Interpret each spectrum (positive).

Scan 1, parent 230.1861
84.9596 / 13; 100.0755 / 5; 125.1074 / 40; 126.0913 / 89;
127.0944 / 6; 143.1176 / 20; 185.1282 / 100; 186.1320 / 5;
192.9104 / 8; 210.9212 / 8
Composition C11H24N3O2+; not identified further. Class: Carboxylic acids and derivatives. Estimated probability 0.98. Eluted at 1.4 min.
Annotated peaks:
100.0755 C5H10NO+
125.1074 C7H13N2+
126.0913 C7H12NO+
143.1176 C7H15N2O+
185.1282 C9H17N2O2+

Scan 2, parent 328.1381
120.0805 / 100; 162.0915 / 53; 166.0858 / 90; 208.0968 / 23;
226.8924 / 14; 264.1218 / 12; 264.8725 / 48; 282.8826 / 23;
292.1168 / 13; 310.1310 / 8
C15H22NO7+; most likely C15H21NO7 as [M+H]+. No structure assigned. Class: Carboxylic acids and derivatives. Estimated probability 0.95. Eluted at 1.4 min.
Ranked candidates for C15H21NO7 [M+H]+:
O=C(O)C(Cc1ccccc1)NC1OC(CO)C(O)C(O)C1O (in silico): 20%
something else: 80%
Annotated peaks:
120.0805 C8H10N+
162.0915 C10H12NO+
166.0858 C9H12NO2+
208.0968 C11H14NO3+
264.1218 C14H18NO4+
292.1168 C15H18NO5+

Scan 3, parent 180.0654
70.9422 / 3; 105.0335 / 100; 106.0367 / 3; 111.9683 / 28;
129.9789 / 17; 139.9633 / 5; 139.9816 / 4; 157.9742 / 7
Composition C9H10NO3+; not identified further. Class: Benzene and substituted derivatives. Estimated probability 1.00. Eluted at 2.9 min.
Annotated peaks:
105.0335 C7H5O+

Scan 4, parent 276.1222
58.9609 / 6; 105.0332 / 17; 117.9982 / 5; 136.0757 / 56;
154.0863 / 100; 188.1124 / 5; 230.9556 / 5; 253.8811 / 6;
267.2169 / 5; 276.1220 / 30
C15H18NO4+; most likely C15H17NO4 as [M+H]+. No structure assigned. Class: Benzene and substituted derivatives. Estimated probability 0.96. Eluted at 4.0 min.
Ranked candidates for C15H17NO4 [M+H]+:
3-benzoyloxy-8-azabicyclo[3.2.1]octane-2-carboxylic acid, O=C(OC1CC2CCC(N2)C1C(=O)O)c1ccccc1: 44%
something else: 56%
Annotated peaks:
105.0332 C7H5O+
136.0757 C8H10NO+
154.0863 C8H12NO2+
276.1220 precursor

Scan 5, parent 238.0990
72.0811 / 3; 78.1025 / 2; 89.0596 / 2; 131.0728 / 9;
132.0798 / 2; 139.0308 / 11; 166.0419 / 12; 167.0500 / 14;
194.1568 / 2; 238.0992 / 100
Composition C13H17ClNO+; not identified further. Estimated probability 1.00. Eluted at 4.1 min.
Annotated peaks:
72.0811 C4H10N+
131.0728 C9H9N+•
132.0798 C9H10N+
139.0308 C8H8Cl+
166.0419 C9H9ClN+
167.0500 C9H10ClN+•
238.0992 precursor

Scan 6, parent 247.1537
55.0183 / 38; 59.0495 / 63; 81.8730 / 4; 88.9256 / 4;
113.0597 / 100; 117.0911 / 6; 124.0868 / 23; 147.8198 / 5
C12H23O5+; most likely C12H22O5 as [M+H]+. No structure assigned. Estimated probability 0.99. Eluted at 5.2 min.
Annotated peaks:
55.0183 C3H3O+
59.0495 C3H7O+
113.0597 C6H9O2+
117.0911 C6H13O2+

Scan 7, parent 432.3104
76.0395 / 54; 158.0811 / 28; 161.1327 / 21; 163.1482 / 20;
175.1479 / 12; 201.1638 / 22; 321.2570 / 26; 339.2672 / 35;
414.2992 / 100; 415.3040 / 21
Composition C26H42NO4+; not identified further. Class: Steroids and steroid derivatives. Estimated probability 1.00. Eluted at 6.0 min.
Annotated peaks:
76.0395 C2H6NO2+
158.0811 C7H12NO3+
161.1327 C12H17+
163.1482 C12H19+
175.1479 C13H19+
201.1638 C15H21+
321.2570 C24H33+
339.2672 C24H35O+
414.2992 C26H40NO3+

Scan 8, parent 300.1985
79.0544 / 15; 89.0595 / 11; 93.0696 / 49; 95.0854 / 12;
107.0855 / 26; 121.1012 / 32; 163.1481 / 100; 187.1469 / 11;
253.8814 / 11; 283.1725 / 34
Composition C16H30NO2S+; not identified further. Estimated probability 0.93. Eluted at 6.0 min.
Annotated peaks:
79.0544 C6H7+
93.0696 C7H9+
95.0854 C7H11+
107.0855 C8H11+
121.1012 C9H13+
163.1481 C12H19+
283.1725 C16H27O2S+

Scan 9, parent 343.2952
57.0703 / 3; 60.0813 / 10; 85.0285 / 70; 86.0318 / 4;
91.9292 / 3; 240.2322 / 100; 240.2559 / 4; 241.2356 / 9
[M]+ of C19H39N2O3: Lauramidopropyl betaine, CCCCCCCCCCCC(=O)NCCC[N+](C)(C)CC(=O)[O-], or an isomer much like it. Estimated probability 0.97. Eluted at 6.2 min.
Ranked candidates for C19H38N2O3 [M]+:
Lauramidopropyl betaine, CCCCCCCCCCCC(=O)NCCC[N+](C)(C)CC(=O)[O-]: 97%
something else: 3%
Annotated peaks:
60.0813 C3H10N+
85.0285 C4H5O2+
240.2322 C15H30NO+

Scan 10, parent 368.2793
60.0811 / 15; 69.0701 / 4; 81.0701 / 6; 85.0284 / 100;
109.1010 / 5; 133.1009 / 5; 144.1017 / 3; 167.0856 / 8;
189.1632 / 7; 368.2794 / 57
Composition C21H38NO4+; not identified further. Class: Fatty Acyls. Estimated probability 1.00. Eluted at 6.4 min.
Annotated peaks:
60.0811 C3H10N+
81.0701 C6H9+
85.0284 C4H5O2+
109.1010 C8H13+
133.1009 C10H13+
167.0856 C13H11+
189.1632 C14H21+
368.2794 precursor

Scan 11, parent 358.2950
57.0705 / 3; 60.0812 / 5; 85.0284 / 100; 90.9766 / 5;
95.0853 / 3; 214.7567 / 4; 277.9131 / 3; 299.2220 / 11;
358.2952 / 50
Fragments are those of a acylcarnitine. Mass fits CAR 13:0, C20H39NO4, as [M+H]+. The spectrum gives chain length, not branching or attachment site. Eluted at 6.6 min.
Annotated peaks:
60.0812 C3H10N+
85.0284 C4H5O2+
299.2220 C17H31O4+
358.2952 precursor

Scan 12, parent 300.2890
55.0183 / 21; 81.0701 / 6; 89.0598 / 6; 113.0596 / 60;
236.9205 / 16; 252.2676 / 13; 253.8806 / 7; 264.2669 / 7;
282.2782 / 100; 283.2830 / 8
Composition C18H38NO2+; not identified further. Estimated probability 0.99. Eluted at 6.8 min.
Annotated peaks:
55.0183 C3H3O+
81.0701 C6H9+
113.0596 C6H9O2+
252.2676 C17H34N+
282.2782 C18H36NO+

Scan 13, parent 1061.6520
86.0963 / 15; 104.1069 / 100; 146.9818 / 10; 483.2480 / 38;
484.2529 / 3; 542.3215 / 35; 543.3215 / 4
Composition C52H100N2NaO14P2+; not identified further. Class: Glycerophospholipids. Estimated probability 0.91. Eluted at 7.4 min.
Annotated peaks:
86.0963 C5H12N+
104.1069 C5H14NO+
146.9818 C2H5NaO4P+

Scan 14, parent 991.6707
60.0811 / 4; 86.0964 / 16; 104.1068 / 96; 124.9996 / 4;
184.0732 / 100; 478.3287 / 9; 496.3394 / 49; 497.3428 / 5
Composition C48H101N2O14P2+; not identified further. Class: Glycerophospholipids. Estimated probability 0.98. Eluted at 7.5 min.
Annotated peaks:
60.0811 C3H10N+
86.0964 C5H12N+
104.1068 C5H14NO+
124.9996 C2H6O4P+
184.0732 C5H15NO4P+
478.3287 C24H49NO6P+
496.3394 C24H51NO7P+

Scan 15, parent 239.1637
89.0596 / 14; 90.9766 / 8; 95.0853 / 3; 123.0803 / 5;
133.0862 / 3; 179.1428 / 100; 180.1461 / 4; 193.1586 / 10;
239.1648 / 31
Composition C14H23O3+; not identified further. Estimated probability 1.00. Eluted at 7.7 min.
Annotated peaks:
123.0803 C8H11O+
179.1428 C12H19O+
193.1586 C13H21O+
239.1648 precursor

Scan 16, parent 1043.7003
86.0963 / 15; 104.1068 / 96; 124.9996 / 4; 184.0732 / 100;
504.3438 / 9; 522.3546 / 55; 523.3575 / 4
Composition C52H105N2O14P2+; not identified further. Class: Glycerophospholipids. Estimated probability 0.99. Eluted at 7.7 min.
Annotated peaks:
86.0963 C5H12N+
104.1068 C5H14NO+
124.9996 C2H6O4P+
184.0732 C5H15NO4P+
504.3438 C26H51NO6P+

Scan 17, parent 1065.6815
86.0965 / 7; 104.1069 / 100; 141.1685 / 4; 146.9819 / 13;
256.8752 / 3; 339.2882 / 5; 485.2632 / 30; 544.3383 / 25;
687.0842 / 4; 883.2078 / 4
Composition C52H104N2NaO14P2+; not identified further. Class: Glycerophospholipids. Estimated probability 0.99. Eluted at 7.7 min.
Annotated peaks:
86.0965 C5H12N+
104.1069 C5H14NO+
146.9819 C2H5NaO4P+
339.2882 C21H39O3+

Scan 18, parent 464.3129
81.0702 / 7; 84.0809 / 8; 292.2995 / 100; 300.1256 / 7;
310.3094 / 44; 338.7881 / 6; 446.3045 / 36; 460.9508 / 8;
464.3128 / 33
Lipid LPE O-18:2 (C23H46NO6P, [M+H]+); chains and positions are not fixed. Estimated probability 0.93. Eluted at 7.9 min.
Annotated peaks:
81.0702 C6H9+
84.0809 C5H10N+
292.2995 C20H38N+
310.3094 C20H40NO+
446.3045 C23H45NO5P+
464.3128 precursor

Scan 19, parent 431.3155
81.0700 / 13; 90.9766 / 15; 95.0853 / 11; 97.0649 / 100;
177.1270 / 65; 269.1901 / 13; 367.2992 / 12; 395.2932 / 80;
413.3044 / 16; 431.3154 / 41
Composition C27H43O4+; not identified further. Estimated probability 1.00. Eluted at 7.9 min.
Annotated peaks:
81.0700 C6H9+
95.0853 C7H11+
97.0649 C6H9O+
177.1270 C12H17O+
269.1901 C19H25O+
367.2992 C26H39O+
395.2932 C27H39O2+
413.3044 C27H41O3+
431.3154 precursor

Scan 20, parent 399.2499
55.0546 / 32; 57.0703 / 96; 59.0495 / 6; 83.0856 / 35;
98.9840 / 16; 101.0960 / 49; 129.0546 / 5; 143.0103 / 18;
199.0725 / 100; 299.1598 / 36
Composition C18H40O7P+; not identified further. Class: Organic phosphoric acids and derivatives. Estimated probability 1.00. Eluted at 8.0 min.
Annotated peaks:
55.0546 C4H7+
57.0703 C4H9+
59.0495 C3H7O+
83.0856 C6H11+
98.9840 H4O4P+
101.0960 C6H13O+
129.0546 C6H9O3+
143.0103 C2H8O5P+
199.0725 C6H16O5P+

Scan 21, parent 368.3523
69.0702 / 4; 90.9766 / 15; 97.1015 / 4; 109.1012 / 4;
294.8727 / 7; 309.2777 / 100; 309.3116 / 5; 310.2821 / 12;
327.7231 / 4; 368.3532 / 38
C23H46NO2+; most likely C23H46NO2 as [M]+. No structure assigned. Estimated probability 0.94. Eluted at 8.0 min.
Annotated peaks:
309.2777 C20H37O2+
368.3532 precursor

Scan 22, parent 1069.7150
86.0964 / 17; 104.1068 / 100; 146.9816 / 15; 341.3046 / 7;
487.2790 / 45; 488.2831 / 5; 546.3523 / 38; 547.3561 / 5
Composition C52H108N2NaO14P2+; not identified further. Class: Glycerophospholipids. Estimated probability 0.99. Eluted at 8.2 min.
Annotated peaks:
86.0964 C5H12N+
104.1068 C5H14NO+
146.9816 C2H5NaO4P+

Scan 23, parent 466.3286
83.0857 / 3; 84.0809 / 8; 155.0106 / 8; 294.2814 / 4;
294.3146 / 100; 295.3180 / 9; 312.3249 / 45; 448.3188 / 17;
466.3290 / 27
C23H49NO6P+; most likely C23H48NO6P as [M+H]+. No structure assigned. Estimated probability 0.95. Eluted at 8.3 min.
Annotated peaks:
84.0809 C5H10N+
155.0106 C3H8O5P+
294.3146 C20H40N+
312.3249 C20H42NO+
448.3188 C23H47NO5P+
466.3290 precursor

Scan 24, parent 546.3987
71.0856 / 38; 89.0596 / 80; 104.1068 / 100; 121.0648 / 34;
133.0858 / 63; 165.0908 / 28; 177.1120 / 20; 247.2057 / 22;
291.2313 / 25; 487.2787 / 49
Composition C29H56NO8+; not identified further. Class: Phenol ethers. Estimated probability 1.00. Eluted at 8.3 min.
Annotated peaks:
71.0856 C5H11+
121.0648 C8H9O+
165.0908 C10H13O2+
247.2057 C17H27O+
291.2313 C19H31O2+

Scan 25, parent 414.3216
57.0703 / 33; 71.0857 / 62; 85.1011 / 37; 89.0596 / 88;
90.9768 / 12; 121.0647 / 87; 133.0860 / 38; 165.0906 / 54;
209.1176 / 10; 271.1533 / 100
Composition C23H44NO5+; not identified further. Estimated probability 1.00. Eluted at 8.3 min.
Annotated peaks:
57.0703 C4H9+
71.0857 C5H11+
85.1011 C6H13+
121.0647 C8H9O+
165.0906 C10H13O2+
209.1176 C12H17O3+
271.1533 C14H23O5+

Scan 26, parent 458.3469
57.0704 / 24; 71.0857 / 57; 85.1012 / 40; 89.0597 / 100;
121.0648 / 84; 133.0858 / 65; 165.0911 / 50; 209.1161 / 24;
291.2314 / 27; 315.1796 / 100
Composition C25H48NO6+; not identified further. Class: Benzene and substituted derivatives. Estimated probability 1.00. Eluted at 8.4 min.
Annotated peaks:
57.0704 C4H9+
71.0857 C5H11+
85.1012 C6H13+
121.0648 C8H9O+
165.0911 C10H13O2+
209.1161 C12H17O3+
315.1796 C16H27O6+

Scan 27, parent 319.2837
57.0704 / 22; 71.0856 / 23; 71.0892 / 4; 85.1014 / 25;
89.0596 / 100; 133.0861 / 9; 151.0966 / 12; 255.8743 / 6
Putatively Triethylene Glycol Monododecyl Ether (C18H38O4, [M+H]+): CCCCCCCCCCCCOCCOCCOCCO Branching and double-bond position are not determined by this spectrum. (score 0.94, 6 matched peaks). Eluted at 8.6 min.
Annotated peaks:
57.0704 C4H9+
71.0856 C5H11+
85.1014 C6H13+
151.0966 C6H15O4+

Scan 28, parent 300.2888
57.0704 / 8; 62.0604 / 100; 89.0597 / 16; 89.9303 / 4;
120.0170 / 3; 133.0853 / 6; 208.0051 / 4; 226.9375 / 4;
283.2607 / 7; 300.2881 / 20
Level 3: NAE 16:0 | C18H37NO2 | [M+H]+. Eluted at 8.6 min.
Annotated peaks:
57.0704 C4H9+
62.0604 C2H8NO+
300.2881 precursor

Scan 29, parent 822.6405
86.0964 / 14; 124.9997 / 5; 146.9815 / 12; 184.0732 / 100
C48H89NO7P+; most likely C48H88NO7P as [M+H]+. No structure assigned. Class: Glycerophospholipids. Estimated probability 0.98. Eluted at 8.9 min.
Annotated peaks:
86.0964 C5H12N+
124.9997 C2H6O4P+
184.0732 C5H15NO4P+

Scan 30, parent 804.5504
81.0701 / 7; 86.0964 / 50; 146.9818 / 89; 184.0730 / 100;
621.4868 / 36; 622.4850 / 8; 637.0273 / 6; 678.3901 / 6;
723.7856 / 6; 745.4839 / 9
Composition C44H80NNaO8P+; not identified further. Class: Glycerophospholipids. Estimated probability 0.96. Eluted at 10.0 min.
Annotated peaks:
81.0701 C6H9+
86.0964 C5H12N+
146.9818 C2H5NaO4P+

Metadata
Organism or sample type: Homo sapiens
Instrument: Q Exactive
Material: serum (NIST SRM 1950)
Extract: 80% ethanol
Dose: dilution factor 5
Method: Luna 1.6 um C18 Polar
Title: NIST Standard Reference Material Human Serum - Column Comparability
